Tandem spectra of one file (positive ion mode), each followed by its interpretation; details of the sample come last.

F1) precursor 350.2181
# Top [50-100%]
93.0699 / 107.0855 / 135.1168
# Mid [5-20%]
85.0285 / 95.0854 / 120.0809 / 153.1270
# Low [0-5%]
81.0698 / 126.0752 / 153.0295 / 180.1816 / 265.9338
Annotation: Likely formula C16H28O7 ([M+NH4]+, ion C16H32NO7+). Likely class: Prenol lipids. Elutes at 135 s.
Peak assignments: 81.0698 C6H9+; 85.0285 C4H5O2+; 93.0699 C7H9+; 95.0854 C7H11+; 107.0855 C8H11+; 135.1168 C10H15+; 153.1270 C10H17O+ (C6H15NO6 lost)
Structure candidates for C16H28O7 [M+NH4]+, most likely first: 0.05 CC(C)C1(OC2OC(CO)C(O)C(O)C2O)CC=C(CO)CC1; 0.05 CC(C)=CCC(O)C(C)=CCOC1OC(CO)C(O)C(O)C1O; 0.90 other

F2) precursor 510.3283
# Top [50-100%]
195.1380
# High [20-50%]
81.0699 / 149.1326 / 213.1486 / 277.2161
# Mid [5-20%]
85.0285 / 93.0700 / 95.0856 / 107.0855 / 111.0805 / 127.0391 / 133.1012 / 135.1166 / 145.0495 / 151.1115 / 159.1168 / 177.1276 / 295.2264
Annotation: Likely formula C24H44O10 ([M+NH4]+, ion C24H48NO10+). Likely class: Fatty Acyls. Elutes at 198 s.
Peak assignments: 81.0699 C6H9+; 85.0285 C4H5O2+; 93.0700 C7H9+; 95.0856 C7H11+; 107.0855 C8H11+; 111.0805 C7H11O+; 127.0391 C6H7O3+; 133.1012 C10H13+; 135.1166 C10H15+; 145.0495 C6H9O4+; 149.1326 C11H17+; 151.1115 C10H15O+; 159.1168 C12H15+; 177.1276 C12H17O+; 195.1380 C12H19O2+; 213.1486 C12H21O3+; 277.2161 C18H29O2+

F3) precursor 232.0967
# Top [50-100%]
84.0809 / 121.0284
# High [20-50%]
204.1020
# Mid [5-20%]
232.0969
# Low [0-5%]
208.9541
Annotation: Composition C13H14NO3+; not identified further. Elutes at 154 s.
Peak assignments: 84.0809 C5H10N+ (C8H4O3 lost); 121.0284 C7H5O2+ (C6H9NO lost); 204.1020 C12H14NO2+ (CO lost); 232.0969 C13H14NO3+ (precursor)
Structure candidates for C13H15NO4 [M+H-H2O]+, most likely first: 0.26 1-[(2-hydroxybenzoyl)amino]cyclopentane-1-carboxylic acid, O=C(NC1(C(=O)O)CCCC1)c1ccccc1O; 0.74 other

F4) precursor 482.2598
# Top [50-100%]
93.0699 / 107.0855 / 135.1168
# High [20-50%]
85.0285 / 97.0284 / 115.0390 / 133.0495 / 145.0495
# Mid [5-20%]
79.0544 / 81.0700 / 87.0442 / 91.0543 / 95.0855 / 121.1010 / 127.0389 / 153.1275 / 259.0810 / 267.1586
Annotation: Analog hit: [(1S,5R)-6,6-Dimethylbicyclo[3.1.1]hept-2-en-2-yl]methyl 6-O-alpha-L-arabinopyranosyl-beta-D-glucopyranoside | CC1(C)C2CC=C(COC3OC(COC4OCC(O)C(O)C4O)C(O)C(O)C3O)C1C2 | [M+NH4]+ | delta +18.0106 | +H2O. Ion formula C21H40NO11+. The scaffold is a hypothesis. Elutes at 133 s.
Peak assignments: 79.0544 C6H7+; 85.0285 C4H5O2+; 87.0442 C4H7O2+; 91.0543 C7H7+; 93.0699 C7H9+; 97.0284 C5H5O2+; 107.0855 C8H11+; 115.0390 C5H7O3+; 127.0389 C6H7O3+; 133.0495 C5H9O4+; 135.1168 C10H15+; 145.0495 C6H9O4+; 153.1275 C10H17O+; 259.0810 C11H15O7+

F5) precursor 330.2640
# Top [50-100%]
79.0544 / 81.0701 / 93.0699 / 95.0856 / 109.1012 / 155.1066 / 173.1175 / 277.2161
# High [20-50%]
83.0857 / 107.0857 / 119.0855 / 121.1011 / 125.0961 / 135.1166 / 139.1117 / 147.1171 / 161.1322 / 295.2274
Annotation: Likely formula C18H32O4 ([M+NH4]+, ion C18H36NO4+). Elutes at 291 s.
Peak assignments: 79.0544 C6H7+; 81.0701 C6H9+; 83.0857 C6H11+; 93.0699 C7H9+; 95.0856 C7H11+; 107.0857 C8H11+; 109.1012 C8H13+; 119.0855 C9H11+; 121.1011 C9H13+; 125.0961 C8H13O+; 135.1166 C10H15+ (C8H21NO4 lost); 139.1117 C9H15O+ (C9H21NO3 lost); 147.1171 C11H15+ (C7H21NO4 lost); 155.1066 C9H15O2+ (C9H21NO2 lost); 161.1322 C12H17+ (C6H19NO4 lost); 173.1175 C9H17O3+ (C9H19NO lost); 277.2161 C18H29O2+ (2 H2O + NH3 lost); 295.2274 C18H31O3+ (H2O + NH3 lost)

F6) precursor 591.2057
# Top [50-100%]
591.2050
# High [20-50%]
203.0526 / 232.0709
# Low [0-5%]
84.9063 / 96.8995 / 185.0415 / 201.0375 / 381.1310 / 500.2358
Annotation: Likely formula C27H36O13 ([M+Na]+, ion C27H36NaO13+). Elutes at 143 s.
Peak assignments: 185.0415 C6H10NaO5+; 201.0375 C6H10NaO6+; 203.0526 C6H12NaO6+; 232.0709 C11H13NaO4+•; 381.1310 C20H22NaO6+; 591.2050 C27H36NaO13+ (precursor)
Structure candidates for C27H36O13 [M+Na]+, most likely first: 0.46 Guaiacylglycerol beta-sinapyl ether 7-O-glucoside, COc1cc(C(OC2OC(CO)C(O)C(O)C2O)C(CO)Oc2c(OC)cc(C=CCO)cc2OC)ccc1O; 0.13 COc1cc(C=CCO)ccc1OC(CO)C(OC1OC(CO)C(O)C(O)C1O)c1cc(OC)c(O)c(OC)c1; 0.06 Citrusin B, COc1cc(C(O)C(CO)Oc2c(OC)cc(C=CCO)cc2OC)ccc1OC1OC(CO)C(O)C(O)C1O; 0.35 other

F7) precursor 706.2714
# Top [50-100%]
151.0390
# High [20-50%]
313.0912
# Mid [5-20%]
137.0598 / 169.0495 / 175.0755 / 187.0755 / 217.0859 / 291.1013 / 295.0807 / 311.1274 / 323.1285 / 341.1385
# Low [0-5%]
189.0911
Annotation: Likely formula C34H40O15 ([M+NH4]+, ion C34H44NO15+). Likely class: Lignan glycosides. Elutes at 159 s.
Peak assignments: 137.0598 C8H9O2+; 151.0390 C8H7O3+; 169.0495 C8H9O4+; 175.0755 C11H11O2+; 187.0755 C12H11O2+; 189.0911 C12H13O2+; 217.0859 C13H13O3+; 291.1013 C19H15O3+; 295.0807 C14H15O7+; 311.1274 C19H19O4+; 313.0912 C14H17O8+; 323.1285 C20H19O4+; 341.1385 C20H21O5+
Structure candidates for C34H40O15 [M+NH4]+, most likely first: 0.09 COc1cc(C(=O)OCC2OC(Oc3ccc(C4OCC(C(O)c5ccc(O)c(OC)c5)C4CO)cc3OC)C(O)C(O)C2O)ccc1O (in silico); 0.07 COc1cc(C(=O)OCC2OC(Oc3ccc(C(O)C4COC(c5ccc(O)c(OC)c5)C4CO)cc3OC)C(O)C(O)C2O)ccc1O (in silico); 0.84 other

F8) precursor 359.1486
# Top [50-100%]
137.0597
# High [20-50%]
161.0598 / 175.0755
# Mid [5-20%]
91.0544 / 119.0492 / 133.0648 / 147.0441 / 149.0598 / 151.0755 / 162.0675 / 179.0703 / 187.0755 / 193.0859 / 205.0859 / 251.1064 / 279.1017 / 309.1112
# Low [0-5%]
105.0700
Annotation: Composition C20H23O6+; not identified further. Elutes at 132 s.
Peak assignments: 91.0544 C7H7+; 105.0700 C8H9+; 119.0492 C8H7O+; 133.0648 C9H9O+; 137.0597 C8H9O2+; 147.0441 C9H7O2+; 149.0598 C9H9O2+; 151.0755 C9H11O2+; 161.0598 C10H9O2+ (C10H14O4 lost); 162.0675 C10H10O2+•; 175.0755 C11H11O2+ (C9H12O4 lost); 179.0703 C10H11O3+ (C10H12O3 lost); 187.0755 C12H11O2+ (C8H12O4 lost); 193.0859 C11H13O3+ (C9H10O3 lost); 205.0859 C12H13O3+ (C8H10O3 lost); 251.1064 C17H15O2+ (C3H8O4 lost); 279.1017 C18H15O3+ (C2H8O3 lost)

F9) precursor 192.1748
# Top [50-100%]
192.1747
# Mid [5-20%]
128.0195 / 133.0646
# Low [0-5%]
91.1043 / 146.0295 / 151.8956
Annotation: No confident match or formula. Elutes at 145 s.

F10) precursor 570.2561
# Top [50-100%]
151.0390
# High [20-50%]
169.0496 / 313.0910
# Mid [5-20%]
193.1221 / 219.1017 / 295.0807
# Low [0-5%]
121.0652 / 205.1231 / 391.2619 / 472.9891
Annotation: Likely formula C27H36O12 ([M+NH4]+, ion C27H40NO12+). Likely class: Tannins. Elutes at 155 s.
Peak assignments: 121.0652 C8H9O+; 151.0390 C8H7O3+; 169.0496 C8H9O4+; 193.1221 C12H17O2+; 219.1017 C13H15O3+; 295.0807 C14H15O7+; 313.0910 C14H17O8+
Structure candidates for C27H36O12 [M+NH4]+, most likely first: 0.20 COc1cc(C(=O)OCC2OC(OC(C)C=CC3(O)C4(C)COC3(C)CC(=O)C4)C(O)C(O)C2O)ccc1O (in silico); 0.80 other

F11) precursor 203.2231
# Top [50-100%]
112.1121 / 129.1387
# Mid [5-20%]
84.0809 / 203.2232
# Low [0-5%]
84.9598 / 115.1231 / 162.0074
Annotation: Best structure, with high confidence: Spermine, NCCCNCCCCNCCCN (C10H26N4, [M+H]+). Likely class: Organonitrogen compounds. Elutes at 133 s.
Peak assignments: 84.0809 C5H10N+ (C5H17N3 lost); 129.1387 C7H17N2+ (C3H10N2 lost); 203.2232 C10H27N4+ (precursor)
Structure candidates for C10H26N4 [M+H]+, most likely first: 0.92 Spermine, NCCCNCCCCNCCCN; 0.08 other

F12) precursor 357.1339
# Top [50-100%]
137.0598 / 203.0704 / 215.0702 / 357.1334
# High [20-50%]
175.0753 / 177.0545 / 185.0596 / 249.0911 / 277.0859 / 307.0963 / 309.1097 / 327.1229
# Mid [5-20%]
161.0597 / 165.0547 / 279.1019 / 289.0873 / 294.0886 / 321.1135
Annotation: Composition C20H21O6+; not identified further. Elutes at 145 s.
Peak assignments: 137.0598 C8H9O2+; 161.0597 C10H9O2+ (C10H12O4 lost); 165.0547 C9H9O3+ (C11H12O3 lost); 175.0753 C11H11O2+ (C9H10O4 lost); 177.0545 C10H9O3+ (C10H12O3 lost); 185.0596 C12H9O2+ (C8H12O4 lost); 203.0704 C12H11O3+ (C8H10O3 lost); 215.0702 C13H11O3+ (C7H10O3 lost); 249.0911 C17H13O2+ (C3H8O4 lost); 277.0859 C18H13O3+ (C2H8O3 lost); 279.1019 C18H15O3+ (C2H6O3 lost); 294.0886 C18H14O4+•; 307.0963 C19H15O4+ (CH6O2 lost); 327.1229 C19H19O5+ (CH2O lost); 357.1334 C20H21O6+ (precursor)
Structure candidates, most likely first: 0.17 Balanophonin, COc1cc(C2Oc3c(OC)cc(C=CC=O)cc3C2CO)ccc1O as [M+H]+; 0.04 Erythro-Guaiacylglycerol-beta-coniferyl aldehyde ether, COc1cc(C(O)C(CO)Oc2ccc(C=CC=O)cc2OC)ccc1O as [M+H-H2O]+; 0.03 Pluviatilol, COc1cc(C2OCC3C(c4ccc5c(c4)OCO5)OCC23)ccc1O as [M+H]+; 0.76 other

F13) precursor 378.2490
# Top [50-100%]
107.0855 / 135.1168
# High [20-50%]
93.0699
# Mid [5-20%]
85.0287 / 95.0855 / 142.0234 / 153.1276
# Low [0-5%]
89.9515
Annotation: Likely formula C18H32O7 ([M+NH4]+, ion C18H36NO7+). Elutes at 134 s.
Peak assignments: 85.0287 C4H5O2+; 93.0699 C7H9+; 95.0855 C7H11+; 107.0855 C8H11+; 135.1168 C10H15+; 153.1276 C10H17O+

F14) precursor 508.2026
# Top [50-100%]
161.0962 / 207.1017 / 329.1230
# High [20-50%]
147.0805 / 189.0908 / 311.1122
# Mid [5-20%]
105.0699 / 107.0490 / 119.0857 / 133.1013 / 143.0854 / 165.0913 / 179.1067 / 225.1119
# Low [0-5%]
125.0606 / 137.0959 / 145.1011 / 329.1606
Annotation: Likely formula C21H30O13 ([M+NH4]+, ion C21H34NO13+). Elutes at 152 s.
Peak assignments: 105.0699 C8H9+; 107.0490 C7H7O+; 119.0857 C9H11+; 133.1013 C10H13+; 143.0854 C11H11+; 147.0805 C10H11O+; 161.0962 C11H13O+; 165.0913 C10H13O2+; 179.1067 C11H15O2+; 189.0908 C12H13O2+; 207.1017 C12H15O3+; 225.1119 C12H17O4+; 311.1122 C15H19O7+ (C6H15NO6 lost); 329.1230 C15H21O8+ (C6H13NO5 lost)

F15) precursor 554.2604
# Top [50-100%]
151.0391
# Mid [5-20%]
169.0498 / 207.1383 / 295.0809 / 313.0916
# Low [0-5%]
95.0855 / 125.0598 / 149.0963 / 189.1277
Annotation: Likely formula C27H36O11 ([M+NH4]+, ion C27H40NO11+). Likely class: Tannins. Elutes at 178 s.
Peak assignments: 149.0963 C10H13O+; 151.0391 C8H7O3+; 169.0498 C8H9O4+; 207.1383 C13H19O2+; 295.0809 C14H15O7+; 313.0916 C14H17O8+
Structure candidates for C27H36O11 [M+NH4]+, most likely first: 0.12 COc1cc(C(=O)OCC2OC(OC(C)C=CC3(O)C(C)=CC(=O)CC3(C)C)C(O)C(O)C2O)ccc1O (in silico); 0.03 COc1cc(C(=O)OCC2OC(OC(C)C=CC3C4(C)COC3(C)CC(=O)C4)C(O)C(O)C2O)ccc1O (in silico); 0.85 other

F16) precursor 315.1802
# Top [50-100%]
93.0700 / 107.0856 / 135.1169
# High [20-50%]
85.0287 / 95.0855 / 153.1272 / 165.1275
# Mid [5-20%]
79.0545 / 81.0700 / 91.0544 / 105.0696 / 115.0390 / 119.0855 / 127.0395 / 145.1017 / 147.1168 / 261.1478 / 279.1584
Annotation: Composition C16H27O6+; not identified further. Elutes at 134 s.
Peak assignments: 79.0545 C6H7+; 81.0700 C6H9+; 85.0287 C4H5O2+; 91.0544 C7H7+; 93.0700 C7H9+; 95.0855 C7H11+; 105.0696 C8H9+; 107.0856 C8H11+; 115.0390 C5H7O3+; 119.0855 C9H11+ (C7H16O6 lost); 127.0395 C6H7O3+ (C10H20O3 lost); 135.1169 C10H15+ (C6H12O6 lost); 145.1017 C11H13+ (C5H14O6 lost); 147.1168 C11H15+ (C5H12O6 lost); 153.1272 C10H17O+ (C6H10O5 lost); 165.1275 C11H17O+ (C5H10O5 lost); 261.1478 C16H21O3+ (3 H2O lost); 279.1584 C16H23O4+ (2 H2O lost)

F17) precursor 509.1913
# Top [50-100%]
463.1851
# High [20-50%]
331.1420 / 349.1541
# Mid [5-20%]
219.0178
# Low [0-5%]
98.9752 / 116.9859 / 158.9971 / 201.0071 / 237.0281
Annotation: No confident match or formula. Elutes at 184 s.

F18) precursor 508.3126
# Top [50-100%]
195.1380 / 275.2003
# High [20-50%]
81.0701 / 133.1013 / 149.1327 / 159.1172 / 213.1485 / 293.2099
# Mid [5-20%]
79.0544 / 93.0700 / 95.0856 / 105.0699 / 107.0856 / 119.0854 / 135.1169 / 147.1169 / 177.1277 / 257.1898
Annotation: Likely formula C24H42O10 ([M+NH4]+, ion C24H46NO10+). Likely class: Fatty Acyls. Elutes at 189 s.
Peak assignments: 79.0544 C6H7+; 81.0701 C6H9+; 93.0700 C7H9+; 95.0856 C7H11+; 105.0699 C8H9+; 107.0856 C8H11+; 119.0854 C9H11+; 133.1013 C10H13+; 135.1169 C10H15+; 147.1169 C11H15+; 149.1327 C11H17+; 159.1172 C12H15+; 177.1277 C12H17O+; 195.1380 C12H19O2+; 213.1485 C12H21O3+; 257.1898 C18H25O+; 275.2003 C18H27O2+

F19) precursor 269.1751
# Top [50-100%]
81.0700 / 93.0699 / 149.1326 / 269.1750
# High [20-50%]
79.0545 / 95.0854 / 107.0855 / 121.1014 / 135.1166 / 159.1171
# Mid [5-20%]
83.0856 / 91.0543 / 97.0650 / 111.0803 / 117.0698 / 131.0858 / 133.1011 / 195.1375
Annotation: Composition C15H25O4+; not identified further. Elutes at 190 s.
Peak assignments: 79.0545 C6H7+ (C9H18O4 lost); 81.0700 C6H9+ (C9H16O4 lost); 83.0856 C6H11+ (C9H14O4 lost); 91.0543 C7H7+ (C8H18O4 lost); 93.0699 C7H9+ (C8H16O4 lost); 95.0854 C7H11+ (C8H14O4 lost); 97.0650 C6H9O+ (C9H16O3 lost); 107.0855 C8H11+ (C7H14O4 lost); 111.0803 C7H11O+ (C8H14O3 lost); 117.0698 C9H9+ (C6H16O4 lost); 121.1014 C9H13+ (C6H12O4 lost); 131.0858 C10H11+ (C5H14O4 lost); 133.1011 C10H13+ (C5H12O4 lost); 135.1166 C10H15+ (C5H10O4 lost); 149.1326 C11H17+ (C4H8O4 lost); 159.1171 C12H15+ (C3H10O4 lost); 195.1375 C12H19O2+ (C3H6O2 lost); 269.1750 C15H25O4+ (precursor)

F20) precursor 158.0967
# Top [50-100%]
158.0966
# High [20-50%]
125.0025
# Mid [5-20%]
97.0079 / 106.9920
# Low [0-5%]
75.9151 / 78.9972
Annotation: Unknown. Elutes at 165 s.

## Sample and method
Organism: Cucumis melo
Mass spectrometer: Q Exactive
Material: stem 2
Treatment: uninoculated control
Title: bacterized plants
Repository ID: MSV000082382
